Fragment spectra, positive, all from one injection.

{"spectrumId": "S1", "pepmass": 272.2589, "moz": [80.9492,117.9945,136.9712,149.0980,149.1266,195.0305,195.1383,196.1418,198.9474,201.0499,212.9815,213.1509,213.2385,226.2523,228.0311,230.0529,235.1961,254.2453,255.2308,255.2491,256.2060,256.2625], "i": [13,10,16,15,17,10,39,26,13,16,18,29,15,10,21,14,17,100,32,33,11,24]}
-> Unknown. Retention time: 335 s.

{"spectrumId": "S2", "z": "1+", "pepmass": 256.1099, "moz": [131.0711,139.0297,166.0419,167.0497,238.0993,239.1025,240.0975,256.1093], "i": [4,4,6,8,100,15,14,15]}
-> C13H18ClNO2, seen as [M+H]+. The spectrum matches Radafaxine, c1ccc(C2(O)OCC(C)(C)NC2C)cc1Cl (MSI level 2). The isomer hydroxybupropion (CC(NC(C)(C)CO)C(=O)c1cccc(Cl)c1) fits about as well. Compound class: Organoheterocyclic compounds > Oxazinanes. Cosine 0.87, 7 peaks. Retention time: 148 s.
Peaks: 256.1093 C13H19ClNO2+ precursor; 238.0993 C13H17ClNO+ (H2O lost); 166.0419 C9H9ClN+ (C4H10O2 lost); 139.0297 C8H8Cl+

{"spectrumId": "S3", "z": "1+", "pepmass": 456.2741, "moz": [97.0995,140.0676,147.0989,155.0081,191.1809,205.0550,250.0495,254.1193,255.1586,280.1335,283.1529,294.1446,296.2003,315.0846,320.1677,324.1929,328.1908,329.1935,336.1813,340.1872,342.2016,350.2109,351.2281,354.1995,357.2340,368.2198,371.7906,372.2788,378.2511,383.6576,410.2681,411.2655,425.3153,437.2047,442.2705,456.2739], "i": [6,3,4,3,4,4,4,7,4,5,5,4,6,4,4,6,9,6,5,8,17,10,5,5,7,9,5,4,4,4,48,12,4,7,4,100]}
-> Composition C27H38NO5+; not identified further. Retention time: 480 s.
Peaks: 456.2739 C27H38NO5+ precursor; 410.2681 C26H36NO3+ (CH2O2 lost); 368.2198 C23H30NO3+ (C4H8O2 lost); 350.2109 C23H28NO2+; 328.1908 C20H26NO3+; 324.1929 C18H28O5+•; 296.2003 C20H26NO+; 283.1529 C15H23O5+; 255.1586 C14H23O4+; 250.0495 C15H8NO3+

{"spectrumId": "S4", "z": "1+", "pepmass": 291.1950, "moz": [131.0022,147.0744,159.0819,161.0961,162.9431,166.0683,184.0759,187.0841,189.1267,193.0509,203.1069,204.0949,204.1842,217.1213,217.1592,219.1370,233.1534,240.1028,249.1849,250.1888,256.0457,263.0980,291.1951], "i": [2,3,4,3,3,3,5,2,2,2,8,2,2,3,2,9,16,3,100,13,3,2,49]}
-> Composition C18H27O3+; not identified further. Retention time: 414 s.
Peaks: 291.1951 C18H27O3+ precursor; 249.1849 C16H25O2+ (C2H2O lost); 233.1534 C15H21O2+ (C3H6O lost); 219.1370 C14H19O2+ (C4H8O lost); 203.1069 C13H15O2+ (C5H12O lost)
Ranked candidates: 0.08 COC(=O)CC(O)c1cc(C(C)(C)C)c(O)c(C(C)(C)C)c1 as [M+H-H2O]+; 0.05 1-(3,5-ditert-butyl-4-hydroxyphenyl)butane-1,3-dione, CC(=O)CC(=O)c1cc(C(C)(C)C)c(O)c(C(C)(C)C)c1 as [M+H]+; 0.87 none of these

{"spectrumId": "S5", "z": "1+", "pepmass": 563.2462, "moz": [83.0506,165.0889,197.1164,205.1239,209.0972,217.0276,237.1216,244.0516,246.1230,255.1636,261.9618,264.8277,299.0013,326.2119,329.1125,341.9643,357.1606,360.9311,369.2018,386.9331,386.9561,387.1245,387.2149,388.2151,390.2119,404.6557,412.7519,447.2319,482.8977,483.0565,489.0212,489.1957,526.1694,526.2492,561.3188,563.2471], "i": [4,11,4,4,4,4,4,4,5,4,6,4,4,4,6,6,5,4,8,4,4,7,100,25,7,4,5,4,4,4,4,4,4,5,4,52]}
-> Composition C27H40NaO11+; not identified further. Retention time: 300 s.
Peaks: 563.2471 C27H40NaO11+ precursor; 387.2149 C23H31O5+; 387.1245 C15H24NaO10+; 369.2018 C21H30NaO4+; 197.1164 C11H17O3+; 165.0889 C8H14NaO2+

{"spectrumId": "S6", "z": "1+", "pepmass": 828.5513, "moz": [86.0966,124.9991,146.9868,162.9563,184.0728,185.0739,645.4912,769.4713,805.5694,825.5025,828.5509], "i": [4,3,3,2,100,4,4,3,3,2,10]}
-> C48H79NO8P+; most likely C48H78NO8P as [M+H]+. No structure assigned. Likely class: Glycerophospholipids. Retention time: 559 s.
Peaks: 828.5509 C48H79NO8P+ precursor; 184.0728 C5H15NO4P+; 86.0966 C5H12N+

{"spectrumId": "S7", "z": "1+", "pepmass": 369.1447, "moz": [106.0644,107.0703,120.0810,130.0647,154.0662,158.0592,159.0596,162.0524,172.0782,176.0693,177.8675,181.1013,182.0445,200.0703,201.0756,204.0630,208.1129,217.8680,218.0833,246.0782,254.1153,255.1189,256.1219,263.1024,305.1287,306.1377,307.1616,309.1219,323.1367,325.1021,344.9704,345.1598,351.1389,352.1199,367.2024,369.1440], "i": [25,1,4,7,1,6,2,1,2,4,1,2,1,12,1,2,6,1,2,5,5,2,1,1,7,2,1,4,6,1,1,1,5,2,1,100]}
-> C20H21N2O5+; most likely C20H20N2O5 as [M+H]+. No structure assigned. Likely class: Carboxylic acids and derivatives. Retention time: 227 s.
Peaks: 369.1440 C20H21N2O5+ precursor; 309.1219 C18H17N2O3+ (C2H4O2 lost); 305.1287 C19H17N2O2+ (CH2O2 + H2O lost); 263.1024 C13H15N2O4+; 246.0782 C16H10N2O+•; 200.0703 C12H10NO2+; 182.0445 C8H8NO4+; 181.1013 C14H13+; 176.0693 C10H10NO2+; 158.0592 C10H8NO+; 130.0647 C9H8N+; 120.0810 C8H10N+; 106.0644 C7H8N+
Ranked candidates for C20H20N2O5 [M+H]+: 0.13 O=C(O)CC(N=Cc1ccccc1)C(=O)NC(Cc1ccccc1)C(=O)O (in silico); 0.05 O=C(O)CC1NC(c2ccccc2)N(C(Cc2ccccc2)C(=O)O)C1=O (in silico); 0.82 none of these

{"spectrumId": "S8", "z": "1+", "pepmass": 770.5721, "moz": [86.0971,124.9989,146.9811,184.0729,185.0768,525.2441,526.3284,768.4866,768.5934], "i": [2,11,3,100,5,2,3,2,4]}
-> C43H81NO8P+; most likely C43H80NO8P as [M+H]+. No structure assigned. Likely class: Glycerophospholipids. Retention time: 548 s.
Peaks: 184.0729 C5H15NO4P+; 124.9989 C2H6O4P+

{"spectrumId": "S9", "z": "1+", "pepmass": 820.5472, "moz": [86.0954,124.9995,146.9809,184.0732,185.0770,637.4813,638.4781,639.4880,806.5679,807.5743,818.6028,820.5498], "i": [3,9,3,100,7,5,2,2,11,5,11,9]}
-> Composition C44H80NNaO9P+; not identified further. Likely class: Glycerophospholipids. Another ion of the same compound would help confirm this. Retention time: 695 s.
Peaks: 820.5498 C44H80NNaO9P+ precursor; 637.4813 C41H65O5+

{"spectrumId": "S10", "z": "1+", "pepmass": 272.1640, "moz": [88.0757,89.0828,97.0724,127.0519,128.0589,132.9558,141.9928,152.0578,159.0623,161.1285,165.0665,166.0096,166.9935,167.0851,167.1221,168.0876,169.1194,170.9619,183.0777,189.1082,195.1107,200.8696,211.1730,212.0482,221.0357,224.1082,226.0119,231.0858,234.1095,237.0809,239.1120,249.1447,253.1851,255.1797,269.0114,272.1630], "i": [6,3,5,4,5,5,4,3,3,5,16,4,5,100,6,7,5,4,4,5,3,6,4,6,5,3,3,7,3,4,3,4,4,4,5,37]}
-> Composition C17H22NO2+; not identified further. Likely class: Benzene and substituted derivatives. Retention time: 233 s.
Peaks: 272.1630 C17H22NO2+ precursor; 167.0851 C13H11+; 88.0757 C4H10NO+

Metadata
Species: Homo sapiens
Instrument: maXis 4G
Preparation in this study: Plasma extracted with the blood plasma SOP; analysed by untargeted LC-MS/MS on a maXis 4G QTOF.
Material: blood plasma
Clinical group: liver cirrhosis
Title: Nobel twin study blood plasma
Tags: blood, serum, twins, NAFLD, Cirrhosis
